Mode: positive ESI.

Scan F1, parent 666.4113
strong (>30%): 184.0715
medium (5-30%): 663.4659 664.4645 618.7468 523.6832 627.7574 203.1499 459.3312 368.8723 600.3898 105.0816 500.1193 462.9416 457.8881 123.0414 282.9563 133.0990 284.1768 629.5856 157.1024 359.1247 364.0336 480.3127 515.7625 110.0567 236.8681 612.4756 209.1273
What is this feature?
[M+H]+ of PC 28:6, C36H60NO8P (rule-based lipid annotation). Retention time: 388 s.
Fragment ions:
- 480.3127 C23H47NO7P+ (loss of C13H14O)
- 184.0715 C5H15NO4P+
- 157.1024 C12H13+

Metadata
Organism: Homo sapiens
Acquired on: maXis
Material: facial skin swab
Clinical group: healthy
Extract: ethanol-water 1:1
Method: C18 reverse phase, ESI positive, maXis
Project: Shiseido skin samples
